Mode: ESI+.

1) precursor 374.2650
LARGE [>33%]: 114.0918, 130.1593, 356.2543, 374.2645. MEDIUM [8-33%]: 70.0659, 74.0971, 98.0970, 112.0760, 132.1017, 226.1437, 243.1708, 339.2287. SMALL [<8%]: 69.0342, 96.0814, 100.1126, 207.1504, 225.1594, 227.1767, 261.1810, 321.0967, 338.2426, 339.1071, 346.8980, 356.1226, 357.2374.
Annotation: Likely formula C18H35N3O5 ([M+H]+, ion C18H36N3O5+). Eluted at 1.7 min.
Fragment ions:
374.2645: precursor
356.2543: C18H34N3O4+ (H2O lost)
339.2287: C18H31N2O4+ (H2O + NH3 lost)
261.1810: C12H25N2O4+ (C6H11NO lost)
243.1708: C12H23N2O3+ (C6H13NO2 lost)
227.1767: C12H23N2O2+ (C6H13NO3 lost)
226.1437: C12H20NO3+ (C6H16N2O2 lost)
132.1017: C6H14NO2+
130.1593: C8H20N+
114.0918: C6H12NO+
112.0760: C6H10NO+
100.1126: C6H14N+
98.0970: C6H12N+
96.0814: C6H10N+
74.0971: C4H12N+
70.0659: C4H8N+
69.0342: C4H5O+

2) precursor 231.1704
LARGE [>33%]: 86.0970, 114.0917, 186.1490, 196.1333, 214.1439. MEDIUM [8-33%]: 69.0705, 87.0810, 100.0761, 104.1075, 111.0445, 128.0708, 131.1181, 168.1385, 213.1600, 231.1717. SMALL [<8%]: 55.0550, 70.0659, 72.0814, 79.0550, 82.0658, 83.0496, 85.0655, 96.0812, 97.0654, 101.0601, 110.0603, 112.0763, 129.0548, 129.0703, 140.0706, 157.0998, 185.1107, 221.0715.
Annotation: Composition C11H23N2O3+; not identified further. Eluted at 1.8 min.
Fragment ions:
231.1717: precursor
214.1439: C11H20NO3+ (NH3 lost)
213.1600: C11H21N2O2+ (H2O lost)
196.1333: C11H18NO2+ (H2O + NH3 lost)
186.1490: C10H20NO2+ (CH3NO lost)
168.1385: C10H18NO+ (CH5NO2 lost)
131.1181: C6H15N2O+ (C5H8O2 lost)
128.0708: C6H10NO2+ (C5H13NO lost)
114.0917: C6H12NO+ (C5H11NO2 lost)
112.0763: C6H10NO+ (C5H13NO2 lost)
111.0445: C6H7O2+ (C5H16N2O lost)
104.1075: C5H14NO+ (C6H9NO2 lost)
100.0761: C5H10NO+ (C6H13NO2 lost)
96.0812: C6H10N+ (C5H13NO3 lost)
87.0810: C5H11O+ (C6H12N2O2 lost)
86.0970: C5H12N+ (C6H11NO3 lost)
69.0705: C5H9+ (C6H14N2O3 lost)
55.0550: C4H7+ (C7H16N2O3 lost)
Chance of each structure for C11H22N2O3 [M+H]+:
6-(5-hydroxypentanoylamino)hexanamide, NC(=O)CCCCCNC(=O)CCCCO, p=0.18
other, p=0.82

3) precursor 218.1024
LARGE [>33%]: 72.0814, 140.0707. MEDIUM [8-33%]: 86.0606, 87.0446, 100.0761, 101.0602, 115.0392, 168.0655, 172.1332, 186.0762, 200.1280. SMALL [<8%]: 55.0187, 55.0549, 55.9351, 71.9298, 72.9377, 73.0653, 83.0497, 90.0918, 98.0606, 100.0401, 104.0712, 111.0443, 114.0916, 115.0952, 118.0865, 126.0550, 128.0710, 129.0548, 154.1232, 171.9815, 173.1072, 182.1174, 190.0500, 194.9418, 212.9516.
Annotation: Likely formula C9H15NO5 ([M+H]+, ion C9H16NO5+). Eluted at 1.8 min.
Fragment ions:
186.0762: C8H12NO4+ (CH4O lost)
168.0655: C8H10NO3+ (CH6O2 lost)
140.0707: C7H10NO2+ (C2H6O3 lost)
115.0392: C5H7O3+ (C4H9NO2 lost)
111.0443: C6H7O2+ (C3H9NO3 lost)
101.0602: C5H9O2+ (C4H7NO3 lost)
100.0761: C5H10NO+ (C4H6O4 lost)
90.0918: C4H12NO+ (C5H4O4 lost)
87.0446: C4H7O2+ (C5H9NO3 lost)
86.0606: C4H8NO+ (C5H8O4 lost)
73.0653: C4H9O+ (C5H7NO4 lost)
72.0814: C4H10N+ (C5H6O5 lost)
55.0549: C4H7+ (C5H9NO5 lost)
Chance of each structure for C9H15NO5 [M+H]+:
4-[(4-methoxy-4-oxobutanoyl)amino]butanoic acid, COC(=O)CCC(=O)NCCCC(=O)O, p=0.10
other, p=0.90

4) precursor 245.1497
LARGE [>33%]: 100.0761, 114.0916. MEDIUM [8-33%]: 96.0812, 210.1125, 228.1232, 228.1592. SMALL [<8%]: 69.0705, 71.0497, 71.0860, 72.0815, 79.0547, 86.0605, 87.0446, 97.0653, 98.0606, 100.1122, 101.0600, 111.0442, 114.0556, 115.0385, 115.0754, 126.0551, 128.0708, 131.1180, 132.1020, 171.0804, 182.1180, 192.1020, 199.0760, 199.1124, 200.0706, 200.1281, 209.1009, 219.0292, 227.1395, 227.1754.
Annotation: Composition C11H21N2O4+; not identified further. Eluted at 1.8 min.
Fragment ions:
228.1232: C11H18NO4+ (NH3 lost)
227.1395: C11H19N2O3+ (H2O lost)
210.1125: C11H16NO3+ (H2O + NH3 lost)
200.1281: C10H18NO3+ (CH3NO lost)
192.1020: C11H14NO2+ (2 H2O + NH3 lost)
182.1180: C10H16NO2+ (CH5NO2 lost)
132.1020: C6H14NO2+ (C5H7NO2 lost)
131.1180: C6H15N2O+ (C5H6O3 lost)
128.0708: C6H10NO2+ (C5H11NO2 lost)
114.0916: C6H12NO+ (C5H9NO3 lost)
114.0556: C5H8NO2+ (C6H13NO2 lost)
111.0442: C6H7O2+ (C5H14N2O2 lost)
100.0761: C5H10NO+ (C6H11NO3 lost)
97.0653: C6H9O+ (C5H12N2O3 lost)
96.0812: C6H10N+ (C5H11NO4 lost)
69.0705: C5H9+ (C6H12N2O4 lost)

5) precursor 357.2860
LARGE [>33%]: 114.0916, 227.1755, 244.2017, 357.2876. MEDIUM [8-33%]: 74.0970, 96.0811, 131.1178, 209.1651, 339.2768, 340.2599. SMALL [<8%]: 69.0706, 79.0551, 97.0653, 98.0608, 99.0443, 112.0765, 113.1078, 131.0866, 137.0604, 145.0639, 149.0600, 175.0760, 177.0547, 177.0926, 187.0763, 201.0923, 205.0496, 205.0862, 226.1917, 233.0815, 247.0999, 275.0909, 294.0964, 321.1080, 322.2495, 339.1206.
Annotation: Likely formula C18H36N4O3 ([M+H]+, ion C18H37N4O3+). Eluted at 1.8 min.
Fragment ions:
357.2876: precursor
340.2599: C18H34N3O3+ (NH3 lost)
339.2768: C18H35N4O2+ (H2O lost)
322.2495: C18H32N3O2+ (H2O + NH3 lost)
244.2017: C12H26N3O2+ (C6H11NO lost)
227.1755: C12H23N2O2+ (C6H14N2O lost)
226.1917: C12H24N3O+ (C6H13NO2 lost)
209.1651: C12H21N2O+ (C6H16N2O2 lost)
149.0600: C9H9O2+
131.1178: C6H15N2O+
114.0916: C6H12NO+
113.1078: C6H13N2+
97.0653: C6H9O+
96.0811: C6H10N+
74.0970: C4H12N+
69.0706: C5H9+
Chance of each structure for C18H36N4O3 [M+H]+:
NCCCCCC(=O)NCCCCCC(=O)NCCCCCC(N)=O (in silico), p=0.21
other, p=0.79

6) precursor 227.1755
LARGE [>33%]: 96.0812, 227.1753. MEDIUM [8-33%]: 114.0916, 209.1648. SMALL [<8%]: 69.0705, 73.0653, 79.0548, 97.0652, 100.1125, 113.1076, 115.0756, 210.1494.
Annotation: Composition C12H23N2O2+; not identified further. Eluted at 1.9 min.
Fragment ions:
227.1753: precursor
209.1648: C12H21N2O+ (H2O lost)
115.0756: C6H11O2+ (C6H12N2 lost)
114.0916: C6H12NO+ (C6H11NO lost)
113.1076: C6H13N2+ (C6H10O2 lost)
97.0652: C6H9O+ (C6H14N2O lost)
96.0812: C6H10N+ (C6H13NO2 lost)
79.0548: C6H7+ (C6H16N2O2 lost)
69.0705: C5H9+ (C7H14N2O2 lost)

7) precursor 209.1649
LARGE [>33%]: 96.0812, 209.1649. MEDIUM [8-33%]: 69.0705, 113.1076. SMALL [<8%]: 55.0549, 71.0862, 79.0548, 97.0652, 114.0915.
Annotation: Composition C12H21N2O+; not identified further. Possibly formed in the source. Eluted at 1.9 min.
Fragment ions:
209.1649: precursor
113.1076: C6H13N2+ (C6H8O lost)
96.0812: C6H10N+ (C6H11NO lost)
79.0548: C6H7+ (C6H14N2O lost)
69.0705: C5H9+ (C7H12N2O lost)

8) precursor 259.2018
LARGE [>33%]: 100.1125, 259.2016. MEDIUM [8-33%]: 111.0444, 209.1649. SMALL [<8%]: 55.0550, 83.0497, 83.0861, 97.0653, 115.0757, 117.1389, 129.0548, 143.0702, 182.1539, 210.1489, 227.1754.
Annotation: Likely formula C13H26N2O3 ([M+H]+, ion C13H27N2O3+). Likely class: Fatty Acyls. Eluted at 1.9 min.
Fragment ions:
259.2016: precursor
227.1754: C12H23N2O2+ (CH4O lost)
210.1489: C12H20NO2+ (CH7NO lost)
209.1649: C12H21N2O+ (CH6O2 lost)
117.1389: C6H17N2+ (C7H10O3 lost)
115.0757: C6H11O2+ (C7H16N2O lost)
111.0444: C6H7O2+ (C7H20N2O lost)
100.1125: C6H14N+ (C7H13NO3 lost)
83.0861: C6H11+ (C7H16N2O3 lost)
55.0550: C4H7+
Chance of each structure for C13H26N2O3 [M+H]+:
methyl 6-(6-aminohexylamino)-6-oxohexanoate, COC(=O)CCCCC(=O)NCCCCCCN, p=0.45
7-(6-aminohexylamino)-7-oxoheptanoic acid, NCCCCCCNC(=O)CCCCCC(=O)O, p=0.18
other, p=0.37

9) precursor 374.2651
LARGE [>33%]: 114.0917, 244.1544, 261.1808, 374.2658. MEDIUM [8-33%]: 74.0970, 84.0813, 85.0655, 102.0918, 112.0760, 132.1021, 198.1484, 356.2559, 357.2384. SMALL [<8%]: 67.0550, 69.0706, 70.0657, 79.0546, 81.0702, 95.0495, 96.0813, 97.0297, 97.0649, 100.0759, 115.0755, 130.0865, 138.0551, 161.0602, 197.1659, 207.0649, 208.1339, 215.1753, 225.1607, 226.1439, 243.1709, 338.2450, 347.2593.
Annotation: Likely formula C18H35N3O5 ([M+H]+, ion C18H36N3O5+). Eluted at 1.9 min.
Fragment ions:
374.2658: precursor
357.2384: C18H33N2O5+ (NH3 lost)
356.2559: C18H34N3O4+ (H2O lost)
338.2450: C18H32N3O3+ (2 H2O lost)
261.1808: C12H25N2O4+ (C6H11NO lost)
244.1544: C12H22NO4+ (C6H14N2O lost)
226.1439: C12H20NO3+ (C6H16N2O2 lost)
225.1607: C12H21N2O2+ (C6H15NO3 lost)
215.1753: C11H23N2O2+ (C7H13NO3 lost)
132.1021: C6H14NO2+
130.0865: C6H12NO2+
115.0755: C6H11O2+
114.0917: C6H12NO+
112.0760: C6H10NO+
102.0918: C5H12NO+
97.0649: C6H9O+
96.0813: C6H10N+
95.0495: C6H7O+
85.0655: C5H9O+
84.0813: C5H10N+
74.0970: C4H12N+
70.0657: C4H8N+
69.0706: C5H9+

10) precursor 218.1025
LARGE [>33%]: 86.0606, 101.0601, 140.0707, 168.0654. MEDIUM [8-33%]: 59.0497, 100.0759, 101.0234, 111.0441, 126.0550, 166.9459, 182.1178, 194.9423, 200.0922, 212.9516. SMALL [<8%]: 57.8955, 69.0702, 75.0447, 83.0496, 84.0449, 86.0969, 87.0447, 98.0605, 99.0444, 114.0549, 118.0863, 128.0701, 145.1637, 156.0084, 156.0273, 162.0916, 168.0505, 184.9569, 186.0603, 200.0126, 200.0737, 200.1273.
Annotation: Likely formula C9H15NO5 ([M+H]+, ion C9H16NO5+). Eluted at 1.9 min.
Fragment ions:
200.0922: C9H14NO4+ (H2O lost)
168.0654: C8H10NO3+ (CH6O2 lost)
140.0707: C7H10NO2+ (C2H6O3 lost)
128.0701: C6H10NO2+ (C3H6O3 lost)
126.0550: C6H8NO2+ (C3H8O3 lost)
118.0863: C5H12NO2+ (C4H4O3 lost)
114.0549: C5H8NO2+ (C4H8O3 lost)
111.0441: C6H7O2+ (C3H9NO3 lost)
101.0601: C5H9O2+ (C4H7NO3 lost)
101.0234: C4H5O3+ (C5H11NO2 lost)
100.0759: C5H10NO+ (C4H6O4 lost)
99.0444: C5H7O2+ (C4H9NO3 lost)
98.0605: C5H8NO+ (C4H8O4 lost)
87.0447: C4H7O2+ (C5H9NO3 lost)
86.0969: C5H12N+ (C4H4O5 lost)
86.0606: C4H8NO+ (C5H8O4 lost)
84.0449: C4H6NO+ (C5H10O4 lost)
75.0447: C3H7O2+ (C6H9NO3 lost)
59.0497: C3H7O+ (C6H9NO4 lost)
Chance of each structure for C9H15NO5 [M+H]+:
4-[(4-methoxy-4-oxobutyl)amino]-4-oxobutanoic acid, COC(=O)CCCNC(=O)CCC(=O)O, p=0.14
other, p=0.86

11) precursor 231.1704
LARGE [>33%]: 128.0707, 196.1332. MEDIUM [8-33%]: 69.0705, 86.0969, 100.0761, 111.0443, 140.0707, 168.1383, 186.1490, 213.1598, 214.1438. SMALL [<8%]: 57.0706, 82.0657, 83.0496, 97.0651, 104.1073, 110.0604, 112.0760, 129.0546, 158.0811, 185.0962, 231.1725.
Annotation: Likely formula C11H22N2O3 ([M+H]+, ion C11H23N2O3+). Eluted at 1.9 min.
Fragment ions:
231.1725: precursor
214.1438: C11H20NO3+ (NH3 lost)
213.1598: C11H21N2O2+ (H2O lost)
196.1332: C11H18NO2+ (H2O + NH3 lost)
186.1490: C10H20NO2+ (CH3NO lost)
168.1383: C10H18NO+ (CH5NO2 lost)
128.0707: C6H10NO2+ (C5H13NO lost)
112.0760: C6H10NO+ (C5H13NO2 lost)
111.0443: C6H7O2+ (C5H16N2O lost)
104.1073: C5H14NO+ (C6H9NO2 lost)
100.0761: C5H10NO+ (C6H13NO2 lost)
86.0969: C5H12N+ (C6H11NO3 lost)
69.0705: C5H9+ (C6H14N2O3 lost)
Chance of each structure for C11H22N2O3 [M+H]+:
NC(=O)CCCCC(=O)NCCCCCO (in silico), p=0.14
other, p=0.86

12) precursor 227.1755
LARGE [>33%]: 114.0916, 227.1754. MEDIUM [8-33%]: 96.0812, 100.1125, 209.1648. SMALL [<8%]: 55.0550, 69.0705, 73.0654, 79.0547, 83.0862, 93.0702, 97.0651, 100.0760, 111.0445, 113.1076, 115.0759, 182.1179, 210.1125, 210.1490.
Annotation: Composition C12H23N2O2+; not identified further. Eluted at 2.0 min.
Fragment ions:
227.1754: precursor
209.1648: C12H21N2O+ (H2O lost)
114.0916: C6H12NO+ (C6H11NO lost)
113.1076: C6H13N2+ (C6H10O2 lost)
100.1125: C6H14N+ (C6H9NO2 lost)
97.0651: C6H9O+ (C6H14N2O lost)
96.0812: C6H10N+ (C6H13NO2 lost)
79.0547: C6H7+ (C6H16N2O2 lost)
69.0705: C5H9+ (C7H14N2O2 lost)

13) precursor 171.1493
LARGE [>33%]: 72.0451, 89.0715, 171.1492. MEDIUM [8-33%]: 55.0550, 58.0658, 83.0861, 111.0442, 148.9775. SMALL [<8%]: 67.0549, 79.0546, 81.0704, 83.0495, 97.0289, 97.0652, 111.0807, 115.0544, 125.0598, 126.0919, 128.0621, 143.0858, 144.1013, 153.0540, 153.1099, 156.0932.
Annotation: Likely formula C9H18N2O ([M+H]+, ion C9H19N2O+). Eluted at 2.0 min.
Fragment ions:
171.1492: precursor
89.0715: C3H9N2O+ (C6H10 lost)
83.0861: C6H11+ (C3H8N2O lost)
83.0495: C5H7O+ (C4H12N2 lost)
79.0546: C6H7+ (C3H12N2O lost)
72.0451: C3H6NO+ (C6H13N lost)
58.0658: C3H8N+ (C6H11NO lost)
55.0550: C4H7+ (C5H12N2O lost)
Chance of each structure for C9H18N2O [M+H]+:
3-Cyclohexyl-1,1-dimethylurea, CN(C)C(=O)NC1CCCCC1, p=0.44
other, p=0.56

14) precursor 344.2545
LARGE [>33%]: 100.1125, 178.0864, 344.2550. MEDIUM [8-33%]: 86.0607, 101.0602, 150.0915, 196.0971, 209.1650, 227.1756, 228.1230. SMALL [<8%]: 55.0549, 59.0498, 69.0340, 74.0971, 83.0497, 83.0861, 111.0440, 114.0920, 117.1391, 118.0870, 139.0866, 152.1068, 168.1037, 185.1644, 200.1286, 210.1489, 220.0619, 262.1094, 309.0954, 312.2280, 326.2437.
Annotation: Likely formula C17H33N3O4 ([M+H]+, ion C17H34N3O4+). Eluted at 2.0 min.
Fragment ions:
344.2550: precursor
228.1230: C11H18NO4+ (C6H16N2 lost)
227.1756: C12H23N2O2+ (C5H11NO2 lost)
209.1650: C12H21N2O+ (C5H13NO3 lost)
178.0864: C10H12NO2+ (C7H22N2O2 lost)
152.1068: C9H14NO+ (C8H20N2O3 lost)
150.0915: C9H12NO+ (C8H22N2O3 lost)
101.0602: C5H9O2+
100.1125: C6H14N+
86.0607: C4H8NO+
83.0861: C6H11+
74.0971: C4H12N+
55.0549: C4H7+

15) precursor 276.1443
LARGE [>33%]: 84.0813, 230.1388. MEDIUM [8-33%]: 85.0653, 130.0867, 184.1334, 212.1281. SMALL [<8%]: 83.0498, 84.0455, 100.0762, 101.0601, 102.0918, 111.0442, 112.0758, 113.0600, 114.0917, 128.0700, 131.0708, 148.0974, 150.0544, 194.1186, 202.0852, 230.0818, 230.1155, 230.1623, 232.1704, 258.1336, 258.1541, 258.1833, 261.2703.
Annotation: Likely formula C12H21NO6 ([M+H]+, ion C12H22NO6+). Eluted at 2.1 min.
Fragment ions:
230.1388: C11H20NO4+ (CH2O2 lost)
212.1281: C11H18NO3+ (CH2O2 + H2O lost)
184.1334: C10H18NO2+ (C2H4O4 lost)
148.0974: C6H14NO3+ (C6H8O3 lost)
130.0867: C6H12NO2+ (C6H10O4 lost)
113.0600: C6H9O2+ (C6H13NO4 lost)
111.0442: C6H7O2+ (C6H15NO4 lost)
102.0918: C5H12NO+ (C7H10O5 lost)
85.0653: C5H9O+ (C7H13NO5 lost)
84.0813: C5H10N+ (C7H12O6 lost)

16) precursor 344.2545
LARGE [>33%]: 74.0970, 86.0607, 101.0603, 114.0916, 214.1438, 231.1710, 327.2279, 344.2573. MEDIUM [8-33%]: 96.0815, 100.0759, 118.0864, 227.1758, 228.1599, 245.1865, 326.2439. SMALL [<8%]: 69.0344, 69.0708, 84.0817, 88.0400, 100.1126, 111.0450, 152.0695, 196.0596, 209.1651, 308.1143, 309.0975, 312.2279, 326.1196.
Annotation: Likely formula C17H33N3O4 ([M+H]+, ion C17H34N3O4+). Eluted at 2.1 min.
Fragment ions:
344.2573: precursor
327.2279: C17H31N2O4+ (NH3 lost)
326.2439: C17H32N3O3+ (H2O lost)
245.1865: C12H25N2O3+ (C5H9NO lost)
231.1710: C11H23N2O3+ (C6H11NO lost)
228.1599: C12H22NO3+ (C5H12N2O lost)
227.1758: C12H23N2O2+ (C5H11NO2 lost)
214.1438: C11H20NO3+ (C6H14N2O lost)
209.1651: C12H21N2O+ (C5H13NO3 lost)
118.0864: C5H12NO2+
114.0916: C6H12NO+
111.0450: C6H7O2+
101.0603: C5H9O2+
100.1126: C6H14N+
100.0759: C5H10NO+
96.0815: C6H10N+
88.0400: C3H6NO2+
86.0607: C4H8NO+
84.0817: C5H10N+
74.0970: C4H12N+
69.0708: C5H9+
69.0344: C4H5O+
Chance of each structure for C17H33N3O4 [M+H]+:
NCCCCCC(=O)NCCCCCC(=O)NCCCCC(=O)O (in silico), p=0.14
CC(C)C(NC(=O)CCCCCNC(=O)CCCCCN)C(=O)O (in silico), p=0.03
other, p=0.83

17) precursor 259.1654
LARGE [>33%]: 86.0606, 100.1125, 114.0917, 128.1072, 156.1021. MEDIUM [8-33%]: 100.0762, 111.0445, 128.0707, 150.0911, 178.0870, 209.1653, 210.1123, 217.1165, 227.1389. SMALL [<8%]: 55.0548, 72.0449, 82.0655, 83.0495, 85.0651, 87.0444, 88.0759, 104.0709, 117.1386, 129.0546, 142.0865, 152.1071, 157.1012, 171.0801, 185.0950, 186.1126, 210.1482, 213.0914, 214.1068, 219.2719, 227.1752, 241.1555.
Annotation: Likely formula C12H22N2O4 ([M+H]+, ion C12H23N2O4+). Eluted at 2.1 min.
Fragment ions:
241.1555: C12H21N2O3+ (H2O lost)
227.1389: C11H19N2O3+ (CH4O lost)
210.1123: C11H16NO3+ (CH7NO lost)
186.1126: C9H16NO3+ (C3H7NO lost)
178.0870: C10H12NO2+ (C2H11NO2 lost)
156.1021: C8H14NO2+ (C4H9NO2 lost)
152.1071: C9H14NO+ (C3H9NO3 lost)
150.0911: C9H12NO+ (C3H11NO3 lost)
142.0865: C7H12NO2+ (C5H11NO2 lost)
129.0546: C6H9O3+ (C6H14N2O lost)
128.1072: C7H14NO+ (C5H9NO3 lost)
128.0707: C6H10NO2+ (C6H13NO2 lost)
117.1386: C6H17N2+ (C6H6O4 lost)
114.0917: C6H12NO+ (C6H11NO3 lost)
111.0445: C6H7O2+ (C6H16N2O2 lost)
104.0709: C4H10NO2+ (C8H13NO2 lost)
100.1125: C6H14N+ (C6H9NO4 lost)
100.0762: C5H10NO+ (C7H13NO3 lost)
88.0759: C4H10NO+ (C8H13NO3 lost)
87.0444: C4H7O2+ (C8H16N2O2 lost)
86.0606: C4H8NO+ (C8H15NO3 lost)
85.0651: C5H9O+ (C7H14N2O3 lost)
83.0495: C5H7O+ (C7H16N2O3 lost)
82.0655: C5H8N+ (C7H15NO4 lost)
72.0449: C3H6NO+ (C9H17NO3 lost)
55.0548: C4H7+

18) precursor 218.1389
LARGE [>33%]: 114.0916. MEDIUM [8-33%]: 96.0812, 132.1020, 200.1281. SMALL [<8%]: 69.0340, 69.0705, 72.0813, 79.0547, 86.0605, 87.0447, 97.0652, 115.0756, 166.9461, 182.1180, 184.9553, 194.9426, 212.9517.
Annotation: Composition C10H20NO4+; not identified further. Eluted at 2.1 min.
Fragment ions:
200.1281: C10H18NO3+ (H2O lost)
132.1020: C6H14NO2+ (C4H6O2 lost)
114.0916: C6H12NO+ (C4H8O3 lost)
96.0812: C6H10N+ (C4H10O4 lost)
87.0447: C4H7O2+ (C6H13NO2 lost)
69.0705: C5H9+ (C5H11NO4 lost)

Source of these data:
Source given for the study: environmental samples
MS platform: Q Exactive HF
Preparation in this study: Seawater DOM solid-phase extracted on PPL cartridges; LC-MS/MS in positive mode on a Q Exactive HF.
Sample metadata: extract: PPL solid-phase extraction; material: seawater dissolved organic matter; setting: incubation experiment E1; method: LC-MS/MS positive mode, Q Exactive HF
Data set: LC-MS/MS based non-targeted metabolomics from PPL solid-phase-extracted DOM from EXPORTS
Keywords: DOM, LC-MS/MS
